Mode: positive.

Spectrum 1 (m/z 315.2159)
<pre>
57.0704 (125) = C4H9+
67.0546 (258) = C5H7+
69.0703 (230) = C5H9+
71.0859 (123) = C5H11+
79.0545 (117) = C6H7+
81.0701 (394) = C6H9+
83.0858 (141) = C6H11+
93.0700 (251) = C7H9+
95.0856 (574) = C7H11+
97.0649 (116) = C6H9O+
97.1013 (136) = C7H13+
99.0805 (150) = C6H11O+
105.0337 (160) = C7H5O+
107.0856 (202) = C8H11+
109.1013 (380) = C8H13+
113.0962 (195) = C7H13O+
119.0857 (125) = C9H11+ (loss of C8H20O5)
121.1013 (440)
123.0806 (139)
123.1169 (165) = C9H15+ (loss of C8H16O5)
125.0598 (132) = C7H9O2+ (loss of C10H22O3)
125.0962 (119)
127.0754 (126) = C7H11O2+ (loss of C10H20O3)
135.1169 (229) = C10H15+ (loss of C7H16O5)
139.1118 (219) = C9H15O+ (loss of C8H16O4)
149.0599 (999) = C9H9O2+ (loss of C8H22O3)
149.1327 (139) = C11H17+ (loss of C6H14O5)
155.1068 (185) = C9H15O2+ (loss of C8H16O3)
181.0861 (127)
233.1902 (141) = C16H25O+ (loss of CH6O4)
251.2006 (223) = C16H27O2+ (loss of CH2O2 + H2O)
261.1849 (171) = C17H25O2+ (loss of 3 H2O)
279.1953 (299) = C17H27O3+ (loss of 2 H2O)
279.2313 (224)
297.2057 (204) = C17H29O4+ (loss of H2O)
315.2169 (296) = C17H31O5+ (precursor)
</pre>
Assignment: Ion formula C17H31O5+; adduct and structure open. Retention time: 209 s.

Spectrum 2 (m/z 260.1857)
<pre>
57.0704 (32)
67.0546 (33)
69.0704 (46) = C5H9+ (loss of C8H17NO4)
71.0859 (42) = C5H11+ (loss of C8H15NO4)
81.0702 (129) = C6H9+ (loss of C7H17NO4)
85.0651 (38)
93.0700 (60) = C7H9+ (loss of C6H17NO4)
95.0856 (83) = C7H11+ (loss of C6H15NO4)
99.0806 (44) = C6H11O+ (loss of C7H15NO3)
107.0856 (52) = C8H11+ (loss of C5H15NO4)
109.0649 (180) = C7H9O+ (loss of C6H17NO3)
109.1012 (38)
111.0441 (54) = C6H7O2+ (loss of C7H19NO2)
119.0856 (43) = C9H11+ (loss of C4H15NO4)
121.1013 (77)
127.0755 (290) = C7H11O2+ (loss of C6H15NO2)
131.0855 (31)
133.1012 (55) = C10H13+ (loss of C3H13NO4)
135.1167 (34)
137.0598 (999) = C8H9O2+ (loss of C5H17NO2)
138.0632 (68)
141.0914 (33)
145.1013 (50) = C11H13+ (loss of C2H13NO4)
147.1170 (48) = C11H15+ (loss of C2H11NO4)
149.0961 (60) = C10H13O+ (loss of C3H13NO3)
155.0704 (400)
156.0738 (34)
159.1168 (33)
161.1326 (39)
173.0811 (781) = C8H13O4+ (loss of C5H13N)
173.1318 (32)
174.0847 (73)
225.1481 (53) = C13H21O3+ (loss of H2O + NH3)
243.1585 (233) = C13H23O4+ (loss of NH3)
243.2108 (65)
244.1628 (51)
</pre>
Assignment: Ion C13H26NO4+, likely [M+NH4]+ of C13H22O4; structure open. Retention time: 213 s.

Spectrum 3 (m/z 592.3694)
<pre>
55.0548 (157) = C4H7+
67.0546 (101) = C5H7+
69.0339 (55) = C4H5O+
69.0703 (39)
79.0545 (91) = C6H7+
81.0702 (75) = C6H9+
83.0858 (176) = C6H11+
93.0699 (51) = C7H9+
97.1013 (659) = C7H13+
98.1046 (43)
107.0856 (219) = C8H11+
109.1013 (43) = C8H13+
125.0962 (980)
126.0995 (76)
135.0805 (85) = C9H11O+
143.1068 (128) = C8H15O2+
153.0910 (156) = C9H13O2+
171.1017 (308) = C9H15O3+
189.1122 (872) = C9H17O4+
190.1158 (67)
199.1332 (35)
227.1281 (999) = C12H19O4+
228.1314 (145)
245.1384 (302) = C12H21O5+
246.1416 (49)
369.2275 (390) = C20H33O6+
370.2307 (78)
387.2382 (595) = C20H35O7+
388.2415 (121)
397.2220 (100)
415.2331 (281) = C21H35O8+ (loss of C8H19NO3)
416.2362 (61)
539.3211 (125) = C29H47O9+ (loss of 2 H2O + NH3)
540.3255 (51)
557.3327 (113) = C29H49O10+ (loss of H2O + NH3)
558.3367 (47)
</pre>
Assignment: Ion C29H54NO11+, likely [M+NH4]+ of C29H50O11; structure open. Retention time: 215 s.

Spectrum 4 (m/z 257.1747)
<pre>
55.0184 (30)
67.0547 (36)
69.0703 (27)
71.0859 (241) = C5H11+ (loss of C9H14O4)
79.0545 (73) = C6H7+ (loss of C8H18O4)
81.0701 (406) = C6H9+ (loss of C8H16O4)
82.0736 (29)
83.0857 (29)
93.0699 (25)
95.0857 (423) = C7H11+ (loss of C7H14O4)
96.0890 (33)
97.0649 (642) = C6H9O+ (loss of C8H16O3)
98.0683 (40)
99.0806 (329) = C6H11O+ (loss of C8H14O3)
105.0336 (27)
105.0699 (72) = C8H9+ (loss of C6H16O4)
107.0857 (62) = C8H11+ (loss of C6H14O4)
109.0650 (34)
121.1014 (28)
123.0806 (999)
124.0839 (89)
125.0962 (26)
141.0911 (790) = C8H13O2+ (loss of C6H12O2)
142.0945 (61)
149.0965 (25)
151.0755 (251)
152.0787 (25)
169.0861 (81) = C9H13O3+ (loss of C5H12O)
177.1639 (27)
187.0966 (42) = C9H15O4+ (loss of C5H10)
187.1483 (52)
205.1589 (151)
223.1696 (476)
239.1641 (39)
240.2693 (25)
241.1800 (198)
</pre>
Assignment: Best ion formula, uncertain: C14H25O4+. Retention time: 216 s.

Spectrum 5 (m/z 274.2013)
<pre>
67.0547 (22)
71.0859 (37)
79.0545 (25)
81.0702 (196) = C6H9+ (loss of C8H19NO4)
93.0699 (21)
95.0857 (211) = C7H11+ (loss of C7H17NO4)
97.0649 (350) = C6H9O+ (loss of C8H19NO3)
98.0681 (21)
99.0442 (25)
99.0806 (53) = C6H11O+ (loss of C8H17NO3)
105.0700 (34)
107.0857 (22)
109.1014 (28)
123.0806 (704)
124.0839 (54)
141.0912 (999) = C8H13O2+ (loss of C6H15NO2)
142.0946 (96)
151.0756 (215)
152.0791 (21)
169.0862 (125)
187.0968 (54) = C9H15O4+ (loss of C5H13N)
239.1642 (95) = C14H23O3+ (loss of H2O + NH3)
257.1739 (80) = C14H25O4+ (loss of NH3)
</pre>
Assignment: Ion C14H28NO4+, likely [M+NH4]+ of C14H24O4; structure open. Retention time: 216 s.

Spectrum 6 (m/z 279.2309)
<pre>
55.0548 (115) = C4H7+
57.0704 (130) = C4H9+
67.0547 (679) = C5H7+
69.0703 (193) = C5H9+
71.0859 (204) = C5H11+
79.0545 (188) = C6H7+
81.0701 (999) = C6H9+ (loss of C12H22O2)
83.0857 (158) = C6H11+ (loss of C12H20O2)
85.0650 (102) = C5H9O+ (loss of C13H22O)
93.0700 (375) = C7H9+ (loss of C11H22O2)
95.0856 (911) = C7H11+ (loss of C11H20O2)
99.0805 (181) = C6H11O+ (loss of C12H20O)
105.0700 (111) = C8H9+ (loss of C10H22O2)
107.0857 (376) = C8H11+ (loss of C10H20O2)
109.1014 (433) = C8H13+ (loss of C10H18O2)
119.0857 (161) = C9H11+ (loss of C9H20O2)
121.1012 (470)
123.1170 (265) = C9H15+ (loss of C9H16O2)
131.0857 (157) = C10H11+ (loss of C8H20O2)
133.1012 (169) = C10H13+ (loss of C8H18O2)
135.0807 (127) = C9H11O+ (loss of C9H20O)
135.1169 (280) = C10H15+ (loss of C8H16O2)
137.1327 (132) = C10H17+ (loss of C8H14O2)
145.1013 (179) = C11H13+ (loss of C7H18O2)
147.1169 (138) = C11H15+ (loss of C7H16O2)
149.0963 (252) = C10H13O+ (loss of C8H18O)
149.1326 (119) = C11H17+ (loss of C7H14O2)
151.1120 (170) = C10H15O+ (loss of C8H16O)
159.1172 (102)
163.1120 (323) = C11H15O+ (loss of C7H16O)
173.1328 (108)
181.1224 (134) = C11H17O2+ (loss of C7H14)
243.2108 (137) = C18H27+ (loss of 2 H2O)
261.1851 (107)
261.2213 (162) = C18H29O+ (loss of H2O)
279.2317 (597) = C18H31O2+ (precursor)
</pre>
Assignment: Ion formula C18H31O2+; adduct and structure open. Class: Fatty Acyls. Retention time: 216 s.

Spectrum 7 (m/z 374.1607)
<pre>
57.0704 (58) = C4H9+
67.0546 (59) = C5H7+
69.0703 (77) = C5H9+
71.0859 (55) = C5H11+
81.0702 (113) = C6H9+
83.0858 (68) = C6H11+
93.0700 (71) = C7H9+
95.0857 (145) = C7H11+
97.0649 (57) = C6H9O+
97.1013 (92) = C7H13+
99.0442 (68) = C5H7O2+
99.0806 (56) = C6H11O+
105.0336 (120) = C7H5O+
107.0856 (95) = C8H11+
109.0649 (51) = C7H9O+
109.1013 (89) = C8H13+
113.0962 (55) = C7H13O+
118.0500 (91)
119.0856 (45) = C9H11+
121.1012 (68)
123.0805 (76)
125.0962 (111)
127.1119 (47) = C8H15O+
133.1012 (48) = C10H13+
147.0442 (765) = C9H7O2+
148.0476 (67)
149.0599 (999) = C9H9O2+
150.0632 (90)
155.1068 (66) = C9H15O2+
187.1330 (92) = C10H19O3+ (loss of C10H5NO3)
191.0704 (548) = C11H11O3+ (loss of C9H13NO3)
192.0739 (72)
205.1225 (76) = C13H17O2+ (loss of C7H7NO4)
223.1332 (111) = C13H19O3+ (loss of C7H5NO3)
241.1436 (133)
263.2370 (47)
</pre>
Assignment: Ion C20H24NO6+, likely [M+NH4]+ of C20H20O6; structure open. Retention time: 217 s.

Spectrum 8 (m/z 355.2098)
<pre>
67.0546 (165) = C5H7+
69.0703 (155) = C5H9+
71.0495 (125) = C4H7O+
71.0859 (228) = C5H11+
81.0701 (405) = C6H9+
83.0857 (150) = C6H11+
85.0650 (132) = C5H9O+
93.0700 (251) = C7H9+
95.0493 (133) = C6H7O+
95.0856 (414) = C7H11+
97.0648 (138) = C6H9O+
97.1013 (145) = C7H13+
99.0442 (228) = C5H7O2+
99.0805 (260) = C6H11O+
105.0336 (132) = C7H5O+
107.0855 (253) = C8H11+
109.0648 (156) = C7H9O+
109.1012 (256) = C8H13+
111.0806 (269) = C7H11O+
119.0856 (160) = C9H11+
121.1012 (263)
123.0805 (216)
125.0962 (212)
127.0754 (300) = C7H11O2+
133.1012 (177) = C10H13+
135.1169 (132) = C10H15+
137.0962 (144) = C9H13O+
149.0599 (440) = C9H9O2+
151.1120 (123) = C10H15O+
163.0756 (299) = C10H11O2+ (loss of C9H20O4)
163.1119 (129) = C11H15O+ (loss of C8H16O5)
167.1068 (115) = C10H15O2+ (loss of C9H16O4)
171.1022 (138) = C9H15O3+ (loss of C10H16O3)
319.2271 (128)
321.2064 (114)
355.2101 (999) = C19H31O6+ (precursor)
</pre>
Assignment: Best ion formula, uncertain: C19H31O6+. Another ion of the same compound would help confirm this. Retention time: 217 s.

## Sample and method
Organism: Homo sapiens
MS platform: Q Exactive
Material: oral cavity swab
Time: day 7
Method: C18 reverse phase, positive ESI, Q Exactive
Extract: ethanol-water (9:1)
